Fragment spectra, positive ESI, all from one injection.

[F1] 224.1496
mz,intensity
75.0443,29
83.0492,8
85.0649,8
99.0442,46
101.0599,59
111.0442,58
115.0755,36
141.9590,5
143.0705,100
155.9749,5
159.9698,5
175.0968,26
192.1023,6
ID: Ion C9H22NO5+, likely [M+NH4]+ of C9H18O5; structure open. Class: Organooxygen compounds. Retention 3.7 min.
Peak formulas, by exact mass: 75.0443: C3H7O2+; 83.0492: C5H7O+; 85.0649: C5H9O+; 99.0442: C5H7O2+; 101.0599: C5H9O2+; 111.0442: C6H7O2+; 115.0755: C6H11O2+; 143.0705: C7H11O3+; 175.0968: C8H15O4+

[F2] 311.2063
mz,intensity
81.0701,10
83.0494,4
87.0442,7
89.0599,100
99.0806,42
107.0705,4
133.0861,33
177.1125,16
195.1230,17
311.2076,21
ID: Ion C14H31O7+, likely [M+H]+ of C14H30O7; structure open. Retention 3.9 min.
Peak formulas, by exact mass: 81.0701: C6H9+; 83.0494: C5H7O+; 87.0442: C4H7O2+; 89.0599: C4H9O2+; 99.0806: C6H11O+; 107.0705: C4H11O3+; 133.0861: C6H13O3+; 177.1125: C8H17O4+; 195.1230: C8H19O5+; 311.2076: precursor
Structure candidates for C14H30O7 [M+H]+, most likely first: 49% CCC(CO)(CO)COCCOCCOCCOCCO; 51% none of these

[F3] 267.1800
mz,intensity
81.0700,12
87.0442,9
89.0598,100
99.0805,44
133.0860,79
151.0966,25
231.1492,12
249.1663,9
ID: Ion C12H27O6+, likely [M+H]+ of C12H26O6; structure open. Retention 3.5 min.
Peak formulas, by exact mass: 81.0700: C6H9+; 87.0442: C4H7O2+; 89.0598: C4H9O2+; 99.0805: C6H11O+; 133.0860: C6H13O3+; 151.0966: C6H15O4+

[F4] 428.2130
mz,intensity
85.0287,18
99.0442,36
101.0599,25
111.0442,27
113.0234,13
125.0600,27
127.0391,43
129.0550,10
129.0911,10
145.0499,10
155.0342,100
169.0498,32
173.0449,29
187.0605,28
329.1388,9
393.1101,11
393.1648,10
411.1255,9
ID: Ion C17H34NO11+, likely [M+NH4]+ of C17H30O11; structure open. Retention 3.9 min.
Peak formulas, by exact mass: 85.0287: C4H5O2+; 99.0442: C5H7O2+; 101.0599: C5H9O2+; 111.0442: C6H7O2+; 113.0234: C5H5O3+; 125.0600: C7H9O2+; 127.0391: C6H7O3+; 129.0550: C6H9O3+; 129.0911: C7H13O2+; 145.0499: C6H9O4+; 155.0342: C7H7O4+; 169.0498: C8H9O4+; 173.0449: C7H9O5+; 187.0605: C8H11O5+

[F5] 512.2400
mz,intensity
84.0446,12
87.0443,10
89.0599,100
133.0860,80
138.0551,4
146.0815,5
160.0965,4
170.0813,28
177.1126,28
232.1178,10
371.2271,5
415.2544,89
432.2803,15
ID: Composition C18H42NO13S+; not identified further. Class: Organic sulfuric acids and derivatives. Retention 3.5 min.
Peak formulas, by exact mass: 87.0443: C4H7O2+; 89.0599: C4H9O2+; 133.0860: C6H13O3+; 160.0965: C7H14NO3+; 170.0813: C8H12NO3+; 177.1126: C8H17O4+; 232.1178: C10H18NO5+; 371.2271: C16H35O9+; 415.2544: C18H39O10+

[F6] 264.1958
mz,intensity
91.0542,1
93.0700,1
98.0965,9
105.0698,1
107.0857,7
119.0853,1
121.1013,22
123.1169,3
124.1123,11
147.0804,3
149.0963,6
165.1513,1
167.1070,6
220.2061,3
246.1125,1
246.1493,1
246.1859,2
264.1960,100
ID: Composition C16H26NO2+; not identified further. Retention 4.0 min.
Peak formulas, by exact mass: 91.0542: C7H7+; 93.0700: C7H9+; 98.0965: C6H12N+; 105.0698: C8H9+; 107.0857: C8H11+; 119.0853: C9H11+; 121.1013: C9H13+; 123.1169: C9H15+; 124.1123: C8H14N+; 147.0804: C10H11O+; 149.0963: C10H13O+; 167.1070: C10H15O2+; 220.2061: C15H26N+; 246.1859: C16H24NO+; 264.1960: precursor

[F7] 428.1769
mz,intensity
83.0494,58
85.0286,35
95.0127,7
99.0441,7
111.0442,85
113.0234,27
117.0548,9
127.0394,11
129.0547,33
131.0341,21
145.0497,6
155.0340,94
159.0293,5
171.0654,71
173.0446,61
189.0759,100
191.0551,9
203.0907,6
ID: Ion C16H30NO12+, likely [M+NH4]+ of C16H26O12; structure open. Retention 3.7 min.
Peak formulas, by exact mass: 83.0494: C5H7O+; 85.0286: C4H5O2+; 95.0127: C5H3O2+; 99.0441: C5H7O2+; 111.0442: C6H7O2+; 113.0234: C5H5O3+; 117.0548: C5H9O3+; 127.0394: C6H7O3+; 129.0547: C6H9O3+; 131.0341: C5H7O4+; 145.0497: C6H9O4+; 155.0340: C7H7O4+; 159.0293: C6H7O5+; 171.0654: C8H11O4+; 173.0446: C7H9O5+; 189.0759: C8H13O5+; 191.0551: C7H11O6+; 203.0907: C9H15O5+

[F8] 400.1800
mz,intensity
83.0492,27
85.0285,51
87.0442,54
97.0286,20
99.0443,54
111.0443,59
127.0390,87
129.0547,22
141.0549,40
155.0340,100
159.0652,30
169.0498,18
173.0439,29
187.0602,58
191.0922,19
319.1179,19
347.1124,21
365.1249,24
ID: Ion C15H30NO11+, likely [M+NH4]+ of C15H26O11; structure open. Class: Organooxygen compounds. Retention 3.4 min.
Peak formulas, by exact mass: 83.0492: C5H7O+; 85.0285: C4H5O2+; 87.0442: C4H7O2+; 97.0286: C5H5O2+; 99.0443: C5H7O2+; 111.0443: C6H7O2+; 127.0390: C6H7O3+; 129.0547: C6H9O3+; 141.0549: C7H9O3+; 155.0340: C7H7O4+; 159.0652: C7H11O4+; 169.0498: C8H9O4+; 173.0439: C7H9O5+; 187.0602: C8H11O5+; 191.0922: C8H15O5+

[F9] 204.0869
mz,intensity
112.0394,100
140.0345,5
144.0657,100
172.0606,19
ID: Composition C8H14NO5+; not identified further. Retention 4.0 min.
Peak formulas, by exact mass: 112.0394: C5H6NO2+; 140.0345: C6H6NO3+; 144.0657: C6H10NO3+; 172.0606: C7H10NO4+

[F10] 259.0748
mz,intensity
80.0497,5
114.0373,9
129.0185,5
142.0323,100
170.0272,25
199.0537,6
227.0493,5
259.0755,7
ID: Ion C10H15N2O4S+, likely [M+H]+ of C10H14N2O4S; structure open. Class: Carboxylic acids and derivatives. Retention 3.5 min.
Peak formulas, by exact mass: 80.0497: C5H6N+; 114.0373: C5H8NS+; 129.0185: C5H5O4+; 142.0323: C6H8NOS+; 170.0272: C7H8NO2S+; 199.0537: C8H11N2O2S+; 227.0493: C9H11N2O3S+; 259.0755: precursor

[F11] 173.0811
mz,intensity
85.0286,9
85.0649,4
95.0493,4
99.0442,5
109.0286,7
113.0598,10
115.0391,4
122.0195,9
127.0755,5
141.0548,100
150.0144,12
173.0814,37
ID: Composition C8H13O4+; not identified further. Retention 3.6 min.
Peak formulas, by exact mass: 85.0286: C4H5O2+; 85.0649: C5H9O+; 95.0493: C6H7O+; 99.0442: C5H7O2+; 109.0286: C6H5O2+; 113.0598: C6H9O2+; 115.0391: C5H7O3+; 127.0755: C7H11O2+; 141.0548: C7H9O3+; 173.0814: precursor

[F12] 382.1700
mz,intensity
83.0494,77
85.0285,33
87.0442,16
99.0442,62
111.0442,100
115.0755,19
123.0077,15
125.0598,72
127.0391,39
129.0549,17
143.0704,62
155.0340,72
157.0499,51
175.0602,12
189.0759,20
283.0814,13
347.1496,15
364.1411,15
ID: Ion C15H28NO10+, likely [M+NH4]+ of C15H24O10; structure open. Retention 3.9 min.
Peak formulas, by exact mass: 83.0494: C5H7O+; 85.0285: C4H5O2+; 87.0442: C4H7O2+; 99.0442: C5H7O2+; 111.0442: C6H7O2+; 115.0755: C6H11O2+; 125.0598: C7H9O2+; 127.0391: C6H7O3+; 129.0549: C6H9O3+; 143.0704: C7H11O3+; 155.0340: C7H7O4+; 157.0499: C7H9O4+; 175.0602: C7H11O5+; 189.0759: C8H13O5+; 283.0814: C13H15O7+

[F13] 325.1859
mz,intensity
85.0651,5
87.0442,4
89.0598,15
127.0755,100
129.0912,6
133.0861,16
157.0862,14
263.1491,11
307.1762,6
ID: Ion C14H29O8+, likely [M+H]+ of C14H28O8; structure open. Retention 3.9 min.
Peak formulas, by exact mass: 85.0651: C5H9O+; 87.0442: C4H7O2+; 89.0598: C4H9O2+; 127.0755: C7H11O2+; 129.0912: C7H13O2+; 133.0861: C6H13O3+; 157.0862: C8H13O3+; 263.1491: C12H23O6+; 307.1762: C14H27O7+

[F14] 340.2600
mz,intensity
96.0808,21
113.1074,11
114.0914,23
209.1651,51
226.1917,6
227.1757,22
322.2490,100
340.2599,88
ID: Composition C18H34N3O3+; not identified further. Retention 3.7 min.
Peak formulas, by exact mass: 96.0808: C6H10N+; 113.1074: C6H13N2+; 114.0914: C6H12NO+; 209.1651: C12H21N2O+; 226.1917: C12H24N3O+; 227.1757: C12H23N2O2+; 322.2490: C18H32N3O2+; 340.2599: precursor

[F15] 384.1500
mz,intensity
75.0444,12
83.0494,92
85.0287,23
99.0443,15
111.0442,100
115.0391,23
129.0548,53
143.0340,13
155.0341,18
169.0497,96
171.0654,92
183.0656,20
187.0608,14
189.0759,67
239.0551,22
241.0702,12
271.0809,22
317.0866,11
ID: Ion C14H26NO11+, likely [M+NH4]+ of C14H22O11; structure open. Retention 3.4 min.
Peak formulas, by exact mass: 75.0444: C3H7O2+; 83.0494: C5H7O+; 85.0287: C4H5O2+; 99.0443: C5H7O2+; 111.0442: C6H7O2+; 115.0391: C5H7O3+; 129.0548: C6H9O3+; 143.0340: C6H7O4+; 155.0341: C7H7O4+; 169.0497: C8H9O4+; 171.0654: C8H11O4+; 183.0656: C9H11O4+; 187.0608: C8H11O5+; 189.0759: C8H13O5+; 239.0551: C11H11O6+; 241.0702: C11H13O6+; 271.0809: C12H15O7+; 317.0866: C13H17O9+

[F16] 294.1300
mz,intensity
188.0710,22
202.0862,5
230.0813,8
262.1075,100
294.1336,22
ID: Unknown. Retention 4.0 min.

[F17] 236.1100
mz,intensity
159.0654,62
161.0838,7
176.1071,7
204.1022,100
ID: Unassigned. Retention 4.1 min.

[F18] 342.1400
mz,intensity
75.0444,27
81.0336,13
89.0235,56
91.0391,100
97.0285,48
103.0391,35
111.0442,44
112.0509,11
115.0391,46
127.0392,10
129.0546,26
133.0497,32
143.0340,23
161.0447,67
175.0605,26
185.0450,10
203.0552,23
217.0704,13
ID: Ion C12H24NO10+, likely [M+NH4]+ of C12H20O10; structure open. Retention 3.4 min.
Peak formulas, by exact mass: 75.0444: C3H7O2+; 81.0336: C5H5O+; 89.0235: C3H5O3+; 91.0391: C3H7O3+; 97.0285: C5H5O2+; 103.0391: C4H7O3+; 111.0442: C6H7O2+; 115.0391: C5H7O3+; 127.0392: C6H7O3+; 129.0546: C6H9O3+; 133.0497: C5H9O4+; 143.0340: C6H7O4+; 161.0447: C6H9O5+; 175.0605: C7H11O5+; 185.0450: C8H9O5+; 217.0704: C9H13O6+

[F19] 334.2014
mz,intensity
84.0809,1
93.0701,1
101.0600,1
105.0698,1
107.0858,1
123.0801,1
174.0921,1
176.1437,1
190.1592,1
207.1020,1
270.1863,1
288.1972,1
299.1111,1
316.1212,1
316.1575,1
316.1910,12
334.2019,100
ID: Ion C19H28NO4+, likely [M+H]+ of C19H27NO4; structure open. Retention 4.0 min.
Peak formulas, by exact mass: 84.0809: C5H10N+; 93.0701: C7H9+; 101.0600: C5H9O2+; 105.0698: C8H9+; 107.0858: C8H11+; 123.0801: C8H11O+; 174.0921: C11H12NO+; 176.1437: C12H18N+; 190.1592: C13H20N+; 207.1020: C12H15O3+; 270.1863: C18H24NO+; 288.1972: C18H26NO2+; 316.1910: C19H26NO3+; 334.2019: precursor

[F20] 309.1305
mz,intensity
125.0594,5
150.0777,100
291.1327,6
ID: Ion C12H17N6O4+, likely [M+H]+ of C12H16N6O4; structure open. Class: Purine nucleosides. Retention 3.7 min.
Peak formulas, by exact mass: 125.0594: C7H9O2+; 150.0777: C6H8N5+
Structure candidates for C12H16N6O4 [M+H]+, most likely first: 27% CNC(=O)C1OC(n2cnc3c(NC)ncnc32)C(O)C1O; 73% none of these

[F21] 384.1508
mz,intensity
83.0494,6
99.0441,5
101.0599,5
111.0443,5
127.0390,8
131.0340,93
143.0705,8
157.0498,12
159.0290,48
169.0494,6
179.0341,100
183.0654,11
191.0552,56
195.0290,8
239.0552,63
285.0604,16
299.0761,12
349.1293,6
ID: Ion C14H26NO11+, likely [M+NH4]+ of C14H22O11; structure open. Retention 3.9 min.
Peak formulas, by exact mass: 83.0494: C5H7O+; 99.0441: C5H7O2+; 101.0599: C5H9O2+; 111.0443: C6H7O2+; 127.0390: C6H7O3+; 131.0340: C5H7O4+; 143.0705: C7H11O3+; 157.0498: C7H9O4+; 159.0290: C6H7O5+; 169.0494: C8H9O4+; 179.0341: C9H7O4+; 183.0654: C9H11O4+; 191.0552: C7H11O6+; 195.0290: C9H7O5+; 239.0552: C11H11O6+; 285.0604: C12H13O8+; 299.0761: C13H15O8+

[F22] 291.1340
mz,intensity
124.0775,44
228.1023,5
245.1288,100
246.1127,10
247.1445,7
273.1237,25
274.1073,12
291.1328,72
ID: Composition C15H19N2O4+; not identified further. Retention 3.9 min.
Peak formulas, by exact mass: 228.1023: C14H14NO2+; 245.1288: C14H17N2O2+; 246.1127: C14H16NO3+; 247.1445: C14H19N2O2+; 273.1237: C15H17N2O3+; 274.1073: C15H16NO4+; 291.1328: precursor

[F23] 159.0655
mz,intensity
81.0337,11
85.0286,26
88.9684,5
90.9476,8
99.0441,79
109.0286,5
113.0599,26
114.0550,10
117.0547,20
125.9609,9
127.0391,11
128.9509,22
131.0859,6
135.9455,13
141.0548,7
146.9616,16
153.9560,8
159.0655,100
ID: Composition C7H11O4+; not identified further. May be an in-source fragment. Retention 3.8 min.
Peak formulas, by exact mass: 81.0337: C5H5O+; 85.0286: C4H5O2+; 99.0441: C5H7O2+; 109.0286: C6H5O2+; 113.0599: C6H9O2+; 117.0547: C5H9O3+; 127.0391: C6H7O3+; 141.0548: C7H9O3+; 159.0655: precursor

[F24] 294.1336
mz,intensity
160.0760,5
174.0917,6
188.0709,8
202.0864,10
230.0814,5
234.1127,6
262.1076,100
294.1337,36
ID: Ion C15H20NO5+, likely [M+H]+ of C15H19NO5; structure open. Retention 3.8 min.
Peak formulas, by exact mass: 160.0760: C10H10NO+; 174.0917: C11H12NO+; 188.0709: C11H10NO2+; 202.0864: C12H12NO2+; 230.0814: C13H12NO3+; 234.1127: C13H16NO3+; 262.1076: C14H16NO4+; 294.1337: precursor

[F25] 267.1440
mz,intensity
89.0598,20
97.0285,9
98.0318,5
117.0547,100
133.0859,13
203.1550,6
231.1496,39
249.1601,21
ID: Ion C11H23O7+, likely [M+H]+ of C11H22O7; structure open. Retention 3.3 min.
Peak formulas, by exact mass: 89.0598: C4H9O2+; 97.0285: C5H5O2+; 117.0547: C5H9O3+; 133.0859: C6H13O3+

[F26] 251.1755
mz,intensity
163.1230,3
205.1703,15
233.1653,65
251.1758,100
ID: Ion C14H23N2O2+, likely [M+H]+ of C14H22N2O2; structure open. Retention 4.0 min.
Peak formulas, by exact mass: 163.1230: C10H15N2+; 205.1703: C13H21N2+; 233.1653: C14H21N2O+; 251.1758: precursor

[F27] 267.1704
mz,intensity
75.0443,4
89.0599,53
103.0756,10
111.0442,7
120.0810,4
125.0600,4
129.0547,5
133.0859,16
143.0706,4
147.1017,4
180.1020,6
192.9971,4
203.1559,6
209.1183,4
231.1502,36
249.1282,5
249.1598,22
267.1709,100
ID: Composition C14H23N2O3+; not identified further. Retention 3.6 min.
Peak formulas, by exact mass: 75.0443: C3H7O2+; 103.0756: C5H11O2+; 111.0442: C6H7O2+; 120.0810: C8H10N+; 125.0600: C7H9O2+; 129.0547: C6H9O3+; 143.0706: C7H11O3+; 147.1017: C7H15O3+; 180.1020: C10H14NO2+; 209.1183: C12H17O3+; 231.1502: C14H19N2O+; 249.1598: C14H21N2O2+; 267.1709: precursor

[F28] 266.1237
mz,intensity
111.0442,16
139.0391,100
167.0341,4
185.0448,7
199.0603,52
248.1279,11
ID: Ion C10H20NO7+, likely [M+NH4]+ of C10H16O7; structure open. Retention 3.4 min.
Peak formulas, by exact mass: 111.0442: C6H7O2+; 139.0391: C7H7O3+; 167.0341: C8H7O4+; 185.0448: C8H9O5+; 199.0603: C9H11O5+

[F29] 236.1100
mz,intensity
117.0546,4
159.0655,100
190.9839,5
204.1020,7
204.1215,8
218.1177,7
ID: No confident match or formula. Retention 3.6 min.

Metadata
Source given for the study: environmental samples
MS platform: Q Exactive
Run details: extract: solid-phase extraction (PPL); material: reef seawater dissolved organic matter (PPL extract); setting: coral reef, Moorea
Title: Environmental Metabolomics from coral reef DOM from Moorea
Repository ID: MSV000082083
